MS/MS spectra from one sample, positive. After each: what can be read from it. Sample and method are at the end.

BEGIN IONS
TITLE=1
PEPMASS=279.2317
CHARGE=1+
95.086 100 C7H11+
81.070 96 C6H9+
109.101 54 C8H13+
99.044 49
121.101 45 C9H13+
93.070 42 C7H9+
107.086 38 C8H11+
123.117 32 C9H15+
109.065 29 C7H9O+
125.060 29
END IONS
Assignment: [M+H]+ of C18H30O2. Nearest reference: FA 18:3; the fit is partial. Elutes at 271 s.

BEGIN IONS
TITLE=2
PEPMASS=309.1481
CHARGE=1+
309.148 100 C20H21O3+ (precursor)
162.067 59 C10H10O2+•
137.060 56 C8H9O2+
235.075 45 C16H11O2+ loss of C4H10O
133.065 45 C9H9O+
107.049 42 C7H7O+
161.060 36 C10H9O2+
267.101 23 C17H15O3+ loss of C3H6
229.086 20 C14H13O3+ loss of C6H8
185.096 19 C13H13O+
END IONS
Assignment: Composition C20H21O3+; not identified further. Elutes at 272 s.

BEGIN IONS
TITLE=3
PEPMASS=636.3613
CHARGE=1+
227.128 100 C12H19O4+
125.096 55 C8H13O+
189.112 53 C9H17O4+
97.102 33 C7H13+
431.228 30 C21H35O9+
95.086 24 C7H11+
413.216 23 C21H33O8+
213.115 23 C14H15NO+•
83.086 21 C6H11+
107.086 21 C8H11+
END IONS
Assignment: Composition C30H54NO13+; not identified further. Elutes at 273 s.

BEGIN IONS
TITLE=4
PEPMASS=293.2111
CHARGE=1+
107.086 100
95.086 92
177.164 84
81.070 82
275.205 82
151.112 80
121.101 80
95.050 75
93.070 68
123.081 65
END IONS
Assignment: No annotation. Elutes at 273 s.

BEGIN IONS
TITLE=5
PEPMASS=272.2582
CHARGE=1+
272.258 100 C16H34NO2+ (precursor)
104.071 23
117.055 15
85.102 2 C6H13+
83.086 1 C6H11+
81.070 1 C6H9+
95.086 1 C7H11+
97.102 1 C7H13+
106.087 1
88.076 1
END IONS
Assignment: Composition C16H34NO2+; not identified further. Elutes at 274 s.

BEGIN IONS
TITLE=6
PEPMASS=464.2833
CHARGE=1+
429.248 100 C22H37O8+ loss of H2O + NH3
227.131 95 C15H17NO+•
125.098 89
245.143 83 C15H19NO2+•
189.115 68 C12H15NO+•
213.115 64 C14H15NO+•
231.126 59 C14H17NO2+•
175.097 47 C8H15O4+
97.103 45
83.087 45
END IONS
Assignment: Composition C22H42NO9+; not identified further. Elutes at 278 s.

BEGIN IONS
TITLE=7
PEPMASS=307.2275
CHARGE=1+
147.117 100 C11H15+
93.070 92 C7H9+
135.080 90 C9H11O+
153.091 83 C9H13O2+
127.112 82 C8H15O+
107.086 75 C8H11+
289.221 68
207.138 56 C13H19O2+
95.086 50 C7H11+
109.101 47 C8H13+
END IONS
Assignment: Composition C19H31O3+; not identified further. Elutes at 279 s.

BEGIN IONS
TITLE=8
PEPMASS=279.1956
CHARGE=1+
95.086 100 C7H11+
81.070 89 C6H9+
109.101 67 C8H13+
121.101 66 C9H13+
107.086 60 C8H11+
93.070 60 C7H9+
279.199 49
135.117 43 C10H15+
125.060 36 C7H9O2+
111.117 32 C8H15+
END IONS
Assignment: Level 3: related to the [M+H]+ ion of b-Caryophyllene oxide, C=C1CCC2OC2(C)CCC2C1CC2(C)C, with +C2H2O2 (+58.0055 Da). (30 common, 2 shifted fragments) Likely C17H26O3, observed as [M+H]+. The formula is firmer than the structure. Elutes at 280 s.

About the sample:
Listed for the study as a whole: Homo sapiens, environmental samples
Mass spectrometer: Orbitrap (Q-Exactive)
Study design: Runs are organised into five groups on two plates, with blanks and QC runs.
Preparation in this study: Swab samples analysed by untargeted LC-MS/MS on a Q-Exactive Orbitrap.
Material: swab
